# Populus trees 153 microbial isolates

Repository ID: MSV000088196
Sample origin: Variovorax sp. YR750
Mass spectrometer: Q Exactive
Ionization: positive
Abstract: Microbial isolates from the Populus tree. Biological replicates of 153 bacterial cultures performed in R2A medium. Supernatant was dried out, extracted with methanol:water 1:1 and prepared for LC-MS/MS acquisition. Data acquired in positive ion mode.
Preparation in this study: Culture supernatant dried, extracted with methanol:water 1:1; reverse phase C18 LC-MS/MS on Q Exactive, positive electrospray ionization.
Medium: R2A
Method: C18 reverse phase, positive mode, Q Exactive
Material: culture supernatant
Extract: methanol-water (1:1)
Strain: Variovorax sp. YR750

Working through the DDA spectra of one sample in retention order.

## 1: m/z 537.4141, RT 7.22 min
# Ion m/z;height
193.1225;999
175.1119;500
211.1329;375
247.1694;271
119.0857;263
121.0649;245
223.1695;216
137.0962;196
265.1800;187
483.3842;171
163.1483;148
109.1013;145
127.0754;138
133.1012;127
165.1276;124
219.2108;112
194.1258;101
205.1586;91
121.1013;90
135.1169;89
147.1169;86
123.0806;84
The ion is C32H57O6+.
Peaks: 109.1013: C8H13+; 119.0857: C9H11+; 121.0649: C8H9O+; 121.1013: C9H13+; 123.0806: C8H11O+; 127.0754: C7H11O2+; 133.1012: C10H13+; 135.1169: C10H15+; 137.0962: C9H13O+; 147.1169: C11H15+; 163.1483: C12H19+; 165.1276: C11H17O+; 175.1119: C12H15O+; 193.1225: C12H17O2+; 205.1586: C14H21O+; 211.1329: C12H19O3+; 219.2108: C16H27+; 223.1695: C14H23O2+; 247.1694: C16H23O2+; 265.1800: C16H25O3+; 483.3842: C32H51O3+ (loss of 3 H2O)

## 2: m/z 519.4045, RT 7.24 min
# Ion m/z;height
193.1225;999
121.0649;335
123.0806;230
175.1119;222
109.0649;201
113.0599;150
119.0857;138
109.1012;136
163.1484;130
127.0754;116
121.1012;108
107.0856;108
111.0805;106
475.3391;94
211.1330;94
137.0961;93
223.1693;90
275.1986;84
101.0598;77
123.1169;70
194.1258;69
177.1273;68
The ion is C32H55O5+.
Peaks: 101.0598: C5H9O2+; 107.0856: C8H11+; 109.0649: C7H9O+; 109.1012: C8H13+; 111.0805: C7H11O+; 113.0599: C6H9O2+; 119.0857: C9H11+; 121.0649: C8H9O+; 121.1012: C9H13+; 123.0806: C8H11O+; 123.1169: C9H15+; 127.0754: C7H11O2+; 137.0961: C9H13O+; 163.1484: C12H19+; 175.1119: C12H15O+; 177.1273: C12H17O+; 193.1225: C12H17O2+; 211.1330: C12H19O3+; 223.1693: C14H23O2+

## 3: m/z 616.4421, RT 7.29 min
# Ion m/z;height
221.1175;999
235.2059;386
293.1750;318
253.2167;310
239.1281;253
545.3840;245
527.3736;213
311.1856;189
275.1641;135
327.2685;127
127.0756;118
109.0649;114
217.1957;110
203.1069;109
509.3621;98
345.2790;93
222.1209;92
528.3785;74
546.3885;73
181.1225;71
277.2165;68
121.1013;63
Likely formula C33H58O9 ([M+NH4]+, ion C33H62NO9+).
Peaks: 109.0649: C7H9O+; 121.1013: C9H13+; 127.0756: C7H11O2+; 181.1225: C11H17O2+; 203.1069: C13H15O2+; 217.1957: C16H25+; 221.1175: C13H17O3+; 235.2059: C16H27O+; 239.1281: C13H19O4+; 253.2167: C16H29O2+; 275.1641: C17H23O3+; 277.2165: C18H29O2+; 293.1750: C17H25O4+; 311.1856: C17H27O5+; 327.2685: C23H35O+; 527.3736: C33H51O5+ (loss of H11NO4); 545.3840: C33H53O6+ (loss of H9NO3)

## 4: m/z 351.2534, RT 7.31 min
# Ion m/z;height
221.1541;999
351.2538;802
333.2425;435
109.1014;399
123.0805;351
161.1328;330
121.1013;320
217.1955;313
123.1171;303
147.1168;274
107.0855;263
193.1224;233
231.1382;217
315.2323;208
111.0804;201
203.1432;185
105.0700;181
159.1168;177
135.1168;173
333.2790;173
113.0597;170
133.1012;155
The ion is C21H35O4+.
Peaks: 105.0700: C8H9+; 107.0855: C8H11+; 109.1014: C8H13+; 111.0804: C7H11O+; 113.0597: C6H9O2+; 121.1013: C9H13+; 123.0805: C8H11O+; 123.1171: C9H15+; 133.1012: C10H13+; 135.1168: C10H15+; 147.1168: C11H15+; 159.1168: C12H15+ (loss of C9H20O4); 161.1328: C12H17+ (loss of C9H18O4); 193.1224: C12H17O2+ (loss of C9H18O2); 203.1432: C14H19O+ (loss of C7H16O3); 217.1955: C16H25+ (loss of C5H10O4); 221.1541: C14H21O2+ (loss of C7H14O2); 315.2323: C21H31O2+ (loss of 2 H2O); 333.2425: C21H33O3+ (loss of H2O); 351.2538: C21H35O4+ precursor

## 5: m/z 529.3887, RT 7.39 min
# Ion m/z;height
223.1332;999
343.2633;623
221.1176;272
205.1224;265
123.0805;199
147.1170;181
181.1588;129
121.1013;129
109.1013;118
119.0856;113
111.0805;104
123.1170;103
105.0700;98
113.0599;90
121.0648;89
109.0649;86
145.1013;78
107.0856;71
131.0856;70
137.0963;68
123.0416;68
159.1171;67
The ion is C33H53O5+.
Peaks: 105.0700: C8H9+; 107.0856: C8H11+; 109.0649: C7H9O+; 109.1013: C8H13+; 111.0805: C7H11O+; 113.0599: C6H9O2+; 119.0856: C9H11+; 121.0648: C8H9O+; 121.1013: C9H13+; 123.0805: C8H11O+; 123.1170: C9H15+; 131.0856: C10H11+; 137.0963: C9H13O+; 145.1013: C11H13+; 147.1170: C11H15+; 159.1171: C12H15+; 181.1588: C12H21O+; 205.1224: C13H17O2+; 221.1176: C13H17O3+; 223.1332: C13H19O3+; 343.2633: C23H35O2+ (loss of C10H18O3)
